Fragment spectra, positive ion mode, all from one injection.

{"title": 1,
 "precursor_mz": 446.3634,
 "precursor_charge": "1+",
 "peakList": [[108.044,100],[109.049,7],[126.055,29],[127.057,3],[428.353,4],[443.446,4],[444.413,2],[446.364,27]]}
Ion C28H48NO3+, likely [M+H]+ of C28H47NO3; structure open. Estimated probability 0.73. It comes off at 609 s.
Peak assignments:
  108.044 C6H6NO+
  126.055 C6H8NO2+
  428.353 C28H46NO2+ (H2O lost)
  446.364 C28H48NO3+ (precursor)
Possible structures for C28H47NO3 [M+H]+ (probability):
  CCCCCCCCC=CCCCCCCCCCCCC(=O)Nc1ccc(O)c(O)c1 (in silico): 11%
  none of these: 89%

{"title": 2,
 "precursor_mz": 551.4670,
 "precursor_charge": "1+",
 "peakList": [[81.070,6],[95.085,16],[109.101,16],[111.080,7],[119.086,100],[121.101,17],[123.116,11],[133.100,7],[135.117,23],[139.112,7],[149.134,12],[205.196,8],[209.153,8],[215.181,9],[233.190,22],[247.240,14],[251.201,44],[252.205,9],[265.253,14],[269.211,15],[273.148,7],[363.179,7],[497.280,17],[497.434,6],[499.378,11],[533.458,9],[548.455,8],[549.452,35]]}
Ion C34H63O5+, likely [M+H]+ of C34H62O5; structure open. Estimated probability 0.74. It comes off at 630 s.
Peak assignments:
  81.070 C6H9+
  95.085 C7H11+
  109.101 C8H13+
  111.080 C7H11O+
  119.086 C9H11+
  121.101 C9H13+
  123.116 C9H15+
  135.117 C10H15+
  139.112 C9H15O+
  209.153 C13H21O2+
  233.190 C16H25O+
  251.201 C16H27O2+
  265.253 C18H33O+
  269.211 C16H29O3+
  497.434 C34H57O2+ (3 H2O lost)
  533.458 C34H61O4+ (H2O lost)

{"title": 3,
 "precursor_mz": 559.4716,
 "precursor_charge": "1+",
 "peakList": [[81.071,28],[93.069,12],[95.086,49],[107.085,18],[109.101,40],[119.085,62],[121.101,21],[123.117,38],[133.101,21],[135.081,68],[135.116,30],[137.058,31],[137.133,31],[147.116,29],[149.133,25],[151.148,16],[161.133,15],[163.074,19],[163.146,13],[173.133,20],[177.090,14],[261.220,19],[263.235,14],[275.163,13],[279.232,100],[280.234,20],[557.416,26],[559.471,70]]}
The ion is C36H63O4+. Class: Fatty Acyls. Estimated probability 0.94. It comes off at 614 s.
Peak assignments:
  93.069 C7H9+
  95.086 C7H11+
  107.085 C8H11+
  109.101 C8H13+
  119.085 C9H11+
  121.101 C9H13+
  123.117 C9H15+
  133.101 C10H13+
  135.081 C9H11O+
  135.116 C10H15+
  137.133 C10H17+
  147.116 C11H15+
  149.133 C11H17+
  151.148 C11H19+
  161.133 C12H17+
  173.133 C13H17+
  261.220 C18H29O+
  279.232 C18H31O2+
  559.471 C36H63O4+ (precursor)

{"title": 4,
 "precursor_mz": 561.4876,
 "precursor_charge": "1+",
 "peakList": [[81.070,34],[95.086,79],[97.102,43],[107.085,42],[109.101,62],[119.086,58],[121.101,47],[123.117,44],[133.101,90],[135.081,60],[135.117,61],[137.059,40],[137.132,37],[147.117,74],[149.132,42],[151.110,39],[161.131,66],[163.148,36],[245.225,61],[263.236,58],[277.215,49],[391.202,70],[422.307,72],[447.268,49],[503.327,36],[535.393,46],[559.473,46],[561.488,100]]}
The ion is C36H65O4+. Estimated probability 0.99. It comes off at 632 s.
Peak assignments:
  81.070 C6H9+
  95.086 C7H11+
  97.102 C7H13+
  107.085 C8H11+
  109.101 C8H13+
  119.086 C9H11+
  121.101 C9H13+
  123.117 C9H15+
  133.101 C10H13+
  135.081 C9H11O+
  135.117 C10H15+
  137.059 C8H9O2+
  137.132 C10H17+
  147.117 C11H15+
  149.132 C11H17+
  163.148 C12H19+
  263.236 C18H31O+
  277.215 C18H29O2+
  561.488 C36H65O4+ (precursor)

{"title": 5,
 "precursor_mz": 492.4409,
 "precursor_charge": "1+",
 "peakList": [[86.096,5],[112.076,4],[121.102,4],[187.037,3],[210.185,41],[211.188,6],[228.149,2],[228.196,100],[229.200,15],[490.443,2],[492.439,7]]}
Lipid Cer 31:3;O2 (C31H57NO3, [M+H]+); chains and positions are not fixed. Estimated probability 0.92. It comes off at 641 s.
Peak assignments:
  86.096 C5H12N+
  112.076 C6H10NO+
  210.185 C13H24NO+
  228.196 C13H26NO2+
  492.439 C31H58NO3+ (precursor)

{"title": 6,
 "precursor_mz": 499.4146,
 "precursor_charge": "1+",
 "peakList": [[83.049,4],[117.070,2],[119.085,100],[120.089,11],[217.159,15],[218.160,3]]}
The ion is C33H55O3+. Estimated probability 0.99. It comes off at 624 s.
Peak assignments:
  119.085 C9H11+
  217.159 C15H21O+

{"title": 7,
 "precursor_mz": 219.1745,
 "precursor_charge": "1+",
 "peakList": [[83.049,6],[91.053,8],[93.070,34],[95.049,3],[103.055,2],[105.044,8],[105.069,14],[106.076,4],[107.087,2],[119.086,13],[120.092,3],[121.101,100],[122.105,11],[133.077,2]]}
The ion is C15H23O+. Class: Prenol lipids. Estimated probability 1.00. It comes off at 648 s.
Peak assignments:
  83.049 C5H7O+
  93.070 C7H9+
  105.069 C8H9+
  119.086 C9H11+
  121.101 C9H13+ (C6H10O lost)
Possible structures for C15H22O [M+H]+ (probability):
  Curlone, C=C1C=CC(C(C)CC(=O)C=C(C)C)CC1: 43%
  none of these: 57%

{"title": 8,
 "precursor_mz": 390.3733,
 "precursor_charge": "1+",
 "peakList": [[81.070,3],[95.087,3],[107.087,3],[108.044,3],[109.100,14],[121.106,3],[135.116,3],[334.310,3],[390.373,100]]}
The ion is C26H48NO+. Estimated probability 0.99. It comes off at 608 s.
Peak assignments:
  81.070 C6H9+
  108.044 C6H6NO+
  109.100 C8H13+
  334.310 C22H40NO+ (C4H8 lost)
  390.373 C26H48NO+ (precursor)
Possible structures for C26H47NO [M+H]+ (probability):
  CC(CCCN(C)C)C1CCC2C3CCC4CC(O)CCC4(C)C3CCC12C: 22%
  CC(C)CCNC(C)C1CCC2C3CCC4CC(O)CCC4(C)C3CCC12C: 18%
  CC(CCC(C)(C)O)C1CCC2C3CCC4CC(N)CCC4(C)C3CCC12C: 8%
  CC(CCCN(C)CO)C1CCC2C3CCC4CCCCC4(C)C3CCC12C: 5%
  none of these: 47%

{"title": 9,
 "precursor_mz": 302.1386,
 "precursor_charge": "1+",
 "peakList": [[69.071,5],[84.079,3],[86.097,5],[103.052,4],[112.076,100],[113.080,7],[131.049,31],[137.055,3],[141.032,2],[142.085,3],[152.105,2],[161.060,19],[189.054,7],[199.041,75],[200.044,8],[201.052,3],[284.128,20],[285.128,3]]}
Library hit: O=C(C1OC1C=Cc1ccc2c(c1)OCO2)N1CCCCC1; C17H19NO4; [M+H]+. Class: Benzodioxoles. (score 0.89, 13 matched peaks). It comes off at 608 s.
Peak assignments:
  86.097 C5H12N+ from *N1CCCCC1
  112.076 C6H10NO+ from *C(=O)N1CCCCC1
  131.049 C9H7O+
  161.060 C10H9O2+
  189.054 C11H9O3+ from *C1OC1C=Cc1ccc2c(c1)OCO2
  284.128 C17H18NO3+ (H2O lost)

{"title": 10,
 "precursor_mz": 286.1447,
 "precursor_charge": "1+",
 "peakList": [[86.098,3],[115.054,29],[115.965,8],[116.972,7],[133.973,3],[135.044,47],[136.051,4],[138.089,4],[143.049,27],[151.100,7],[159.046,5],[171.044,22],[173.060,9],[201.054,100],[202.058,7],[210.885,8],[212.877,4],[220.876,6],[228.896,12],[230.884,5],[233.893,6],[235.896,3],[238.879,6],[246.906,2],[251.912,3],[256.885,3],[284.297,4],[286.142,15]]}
The ion is C17H20NO3+. Class: Benzodioxoles. Estimated probability 1.00. It comes off at 669 s.
Peak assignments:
  115.054 C9H7+
  135.044 C8H7O2+
  143.049 C10H7O+
  171.044 C11H7O2+
  173.060 C11H9O2+
  201.054 C12H9O3+ (C5H11N lost)
  286.142 C17H20NO3+ (precursor)

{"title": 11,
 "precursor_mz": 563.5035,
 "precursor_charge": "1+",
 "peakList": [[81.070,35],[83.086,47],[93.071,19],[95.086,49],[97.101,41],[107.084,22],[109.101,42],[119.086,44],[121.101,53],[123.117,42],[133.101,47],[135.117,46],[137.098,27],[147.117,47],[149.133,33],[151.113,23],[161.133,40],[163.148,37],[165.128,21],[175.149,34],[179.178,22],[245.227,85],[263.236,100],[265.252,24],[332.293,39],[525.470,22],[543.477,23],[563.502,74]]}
The ion is C36H67O4+. Class: Fatty Acyls. Estimated probability 1.00. It comes off at 678 s.
Peak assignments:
  81.070 C6H9+
  83.086 C6H11+
  95.086 C7H11+
  97.101 C7H13+
  109.101 C8H13+
  119.086 C9H11+
  121.101 C9H13+
  123.117 C9H15+
  133.101 C10H13+
  135.117 C10H15+
  147.117 C11H15+
  149.133 C11H17+
  161.133 C12H17+
  163.148 C12H19+
  165.128 C11H17O+
  175.149 C13H19+
  245.227 C18H29+
  263.236 C18H31O+
  265.252 C18H33O+
  563.502 C36H67O4+ (precursor)

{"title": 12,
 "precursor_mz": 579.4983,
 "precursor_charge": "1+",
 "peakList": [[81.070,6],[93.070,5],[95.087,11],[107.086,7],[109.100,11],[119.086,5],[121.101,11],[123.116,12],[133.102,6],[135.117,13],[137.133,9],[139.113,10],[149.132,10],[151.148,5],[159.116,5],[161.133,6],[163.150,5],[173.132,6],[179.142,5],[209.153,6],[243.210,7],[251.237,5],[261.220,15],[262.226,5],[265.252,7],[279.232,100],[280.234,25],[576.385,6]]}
Best ion formula, uncertain: C36H67O5+. Estimated probability 0.68. It comes off at 641 s.
Peak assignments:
  81.070 C6H9+
  93.070 C7H9+
  107.086 C8H11+
  119.086 C9H11+
  121.101 C9H13+
  123.116 C9H15+
  133.102 C10H13+
  135.117 C10H15+
  137.133 C10H17+
  149.132 C11H17+
  151.148 C11H19+
  159.116 C12H15+
  173.132 C13H17+
  209.153 C13H21O2+
  243.210 C18H27+
  251.237 C17H31O+
  261.220 C18H29O+
  265.252 C18H33O+
  279.232 C18H31O2+

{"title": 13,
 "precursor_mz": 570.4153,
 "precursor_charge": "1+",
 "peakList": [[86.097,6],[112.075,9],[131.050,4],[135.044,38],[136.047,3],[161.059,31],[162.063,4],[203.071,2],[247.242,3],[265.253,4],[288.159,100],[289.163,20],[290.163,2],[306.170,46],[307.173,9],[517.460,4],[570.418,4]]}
Ion C35H56NO5+, likely [M+H]+ of C35H55NO5; structure open. Class: Benzodioxoles. Estimated probability 0.97. It comes off at 621 s.
Peak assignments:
  86.097 C5H12N+
  112.075 C6H10NO+
  135.044 C8H7O2+
  161.059 C10H9O2+
  288.159 C17H22NO3+
  306.170 C17H24NO4+
  570.418 C35H56NO5+ (precursor)
Possible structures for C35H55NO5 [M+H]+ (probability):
  CCCCCCCCC=CCCCCCCCC(=O)OC(CCc1ccc2c(c1)OCO2)CC(=O)N1CCCCC1 (in silico): 13%
  none of these: 87%

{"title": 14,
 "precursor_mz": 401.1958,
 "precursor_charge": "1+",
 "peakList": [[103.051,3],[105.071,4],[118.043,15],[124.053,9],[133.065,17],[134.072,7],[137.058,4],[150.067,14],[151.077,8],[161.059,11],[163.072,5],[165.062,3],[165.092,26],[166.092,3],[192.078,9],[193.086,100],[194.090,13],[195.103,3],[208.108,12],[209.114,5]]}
Putatively 2-(4-Allyl-2,6-dimethoxyphenoxy)-1-(3,4,5-trimethoxyphenyl)-1-propanol (C23H30O7, [M+H-H2O]+): C=CCc1cc(OC)c(OC(C)C(O)c2cc(OC)c(OC)c(OC)c2)c(OC)c1. Compound class: Lignans, neolignans and related compounds. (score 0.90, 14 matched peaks). It comes off at 641 s.
Peak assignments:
  133.065 C9H9O+
  150.067 C9H10O2+•
  161.059 C10H9O2+
  165.092 C10H13O2+
  193.086 C11H13O3+ from *Oc1c(OC)cc(CC=C)cc1OC

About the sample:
Source given for the study: food metagenome
MS platform: maXis
Extract: ethanol-water
Method: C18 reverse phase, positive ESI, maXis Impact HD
Material: food
Data set: GFOP - Food - Plate1-26;28
